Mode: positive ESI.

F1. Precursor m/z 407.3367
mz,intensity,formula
89.060,100,
133.086,36,
57.070,31,C4H9+
71.086,27,C5H11+
85.101,18,C6H13+
177.112,5,
73.065,5,C4H9O+
239.149,5,C10H23O6+
Best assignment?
Putatively Laureth-5 (C22H46O6, [M+H]+): CCCCCCCCCCCCOCCOCCOCCOCCOCCO The spectrum does not place double bonds or branches. Belongs to Organic oxygen compounds > Organooxygen compounds. Observed at 428 s.

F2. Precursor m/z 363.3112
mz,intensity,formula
89.060,100,
57.070,31,C4H9+
133.086,29,
71.086,26,C5H11+
85.101,16,C6H13+
195.123,11,C8H19O5+
107.070,6,C4H11O3+
177.112,5,
151.097,5,C6H15O4+
73.065,4,C4H9O+
Annotation?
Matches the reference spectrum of 3,6,9,12-Tetraoxatetracosan-1-ol. Formula C20H42O5, ion [M+H]+, structure C(COCCOCCCCCCCCCCCC)OCCOCCO. Chain, branch and double-bond positions are not determined. Observed at 429 s.

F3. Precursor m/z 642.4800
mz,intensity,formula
89.060,100,C4H9O2+
73.029,44,C3H5O2+
133.086,43,
227.201,34,C14H27O2+
71.086,25,C5H11+
57.070,24,C4H9+
85.101,23,C6H13+
87.044,21,C4H7O2+
177.112,11,
81.070,9,C6H9+
99.081,9,C6H11O+
73.065,8,C4H9O+
228.204,7,
95.086,7,C7H11+
Best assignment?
Tentative composition C32H68NO11+. Another ion of the same compound would help confirm this. Confidence 0.67. Observed at 431 s.

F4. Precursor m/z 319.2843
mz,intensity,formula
89.060,100,
57.070,29,C4H9+
71.086,26,C5H11+
151.097,18,C6H15O4+
85.101,18,C6H13+
133.086,17,
107.071,6,C4H11O3+
What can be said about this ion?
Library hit: Triethylene Glycol Monododecyl Ether; C18H38O4; [M+H]+; C(CO)OCCOCCOCCCCCCCCCCCC. The spectrum does not place double bonds or branches. Observed at 432 s.

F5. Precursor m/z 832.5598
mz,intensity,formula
227.201,100,C14H27O2+
87.044,95,C4H7O2+
89.060,88,C4H9O2+
115.076,54,C6H11O2+
133.086,49,
73.029,42,C3H5O2+
57.070,19,C4H9+
71.086,17,C5H11+
81.070,14,C6H9+
228.204,14,
85.101,14,C6H13+
95.086,13,C7H11+
177.112,13,
255.232,11,C16H31O2+
What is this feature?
Likely formula C40H78O16 ([M+NH4]+, ion C40H82NO16+). Class: Fatty Acyls. Confidence 0.91. Observed at 432 s.
Ranked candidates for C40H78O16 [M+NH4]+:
14% CCCCCCCCCCCC(=O)OCCOCCOCCOCCOCCOCCOCCOCCOCCOCCOCCOCCOCCOC(C)=O (in silico)
3% CCCCCCCCCCCC(=O)OCCOCCOCCOCCOCCOCCOCCOCCOCCOCCOCCOCCOCCC(=O)OC
83% none of these

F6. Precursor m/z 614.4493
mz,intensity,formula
73.029,100,C3H5O2+
89.060,95,C4H9O2+
133.086,43,
57.070,31,C4H9+
85.101,26,C6H13+
71.086,26,C5H11+
177.112,14,
227.201,13,C14H27O2+
87.044,11,C4H7O2+
73.065,9,C4H9O+
117.091,7,C6H13O2+
255.232,6,C16H31O2+
205.107,5,C9H17O5+
117.055,5,C5H9O3+
Annotation?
Level 4: C30H60O11 | [M+NH4]+. Observed at 434 s.

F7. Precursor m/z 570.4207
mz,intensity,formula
89.060,100,C4H9O2+
73.029,74,
133.086,49,
57.070,27,C4H9+
71.086,26,C5H11+
85.101,24,C6H13+
227.201,23,C14H27O2+
177.112,15,
87.044,11,C4H7O2+
117.055,9,
73.065,7,C4H9O+
117.091,6,C6H13O2+
255.232,6,
228.204,5,
What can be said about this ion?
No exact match. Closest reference: Polidocanol, CCCCCCCCCCCCOCCOCCOCCOCCOCCOCCOCCOCCOCCO ([M+NH4]+ 600.4681), shifted by -30.0470 (-C2H6). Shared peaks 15, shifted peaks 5. So [M+NH4]+ of C28H56O10. Treat the relationship as a lead only. Observed at 438 s.

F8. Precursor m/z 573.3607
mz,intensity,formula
573.362,100,C28H54NaO10+ precursor
363.163,18,
515.356,13,
305.157,3,C12H26NaO7+
319.136,3,C12H24NaO8+
516.360,2,
345.153,1,C14H26NaO8+
364.166,1,
89.060,1,C4H9O2+
287.147,1,
Annotation?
Likely formula C28H54O10 ([M+Na]+, ion C28H54NaO10+). Confidence 0.92. Observed at 450 s.
Ranked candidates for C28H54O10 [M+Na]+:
22% CCCCCCCCCCCCCC(=O)OCCOCCOCCOCCOCCOCCOCC(=O)O (in silico)
78% none of these

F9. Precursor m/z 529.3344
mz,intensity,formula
529.335,100,C26H50NaO9+ precursor
319.137,38,C12H24NaO8+
471.329,8,
261.131,4,C10H22NaO6+
320.141,2,
275.110,2,C10H20NaO7+
472.332,1,
Best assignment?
Likely formula C26H50O9 ([M+Na]+, ion C26H50NaO9+). Confidence 0.99. Observed at 451 s.
Ranked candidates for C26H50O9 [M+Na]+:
21% CCCCCCCCCCCCCC(=O)OCCOCCOCCOCCOCCOCC(=O)O (in silico)
79% none of these

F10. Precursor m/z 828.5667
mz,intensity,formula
227.201,100,C14H27O2+
215.128,46,C11H19O4+
89.060,14,C4H9O2+
133.086,8,
228.204,7,
87.044,5,C4H7O2+
259.155,4,C13H23O5+
97.101,4,
73.029,3,
Annotation?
Likely formula C41H78O15 ([M+NH4]+, ion C41H82NO15+). Confidence 0.93. Observed at 451 s.
Ranked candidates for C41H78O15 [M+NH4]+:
15% CCCCCCCCCCCC(=O)OCCOCCOCCOCCOCCOCCOCCOCCOCCOCCOC(=O)CCCCCCCC(=O)O (in silico)
85% none of these

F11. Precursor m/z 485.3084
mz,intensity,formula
485.309,100,C24H46NaO8+ precursor
275.110,28,C10H20NaO7+
427.303,4,
276.113,1,
217.105,1,C8H18NaO5+
What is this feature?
Likely formula C24H46O8 ([M+Na]+, ion C24H46NaO8+). Confidence 0.91. Observed at 453 s.
Ranked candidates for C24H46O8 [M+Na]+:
21% CCCCCCCCCCCCCC(=O)OCCOCCOCCOCCOCC(=O)O (in silico)
79% none of these

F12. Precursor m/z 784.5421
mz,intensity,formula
227.201,100,C14H27O2+
215.128,44,C11H19O4+
89.060,15,C4H9O2+
133.086,7,
228.204,7,
87.044,6,C4H7O2+
259.154,5,C13H23O5+
97.101,4,
57.070,4,
73.029,3,
What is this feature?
Likely formula C39H74O14 ([M+NH4]+, ion C39H78NO14+). Confidence 0.94. Observed at 453 s.

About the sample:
Acquired on: Q Exactive
Method: C18 RP-UHPLC Q Exactive positive
Run type: blank
Project: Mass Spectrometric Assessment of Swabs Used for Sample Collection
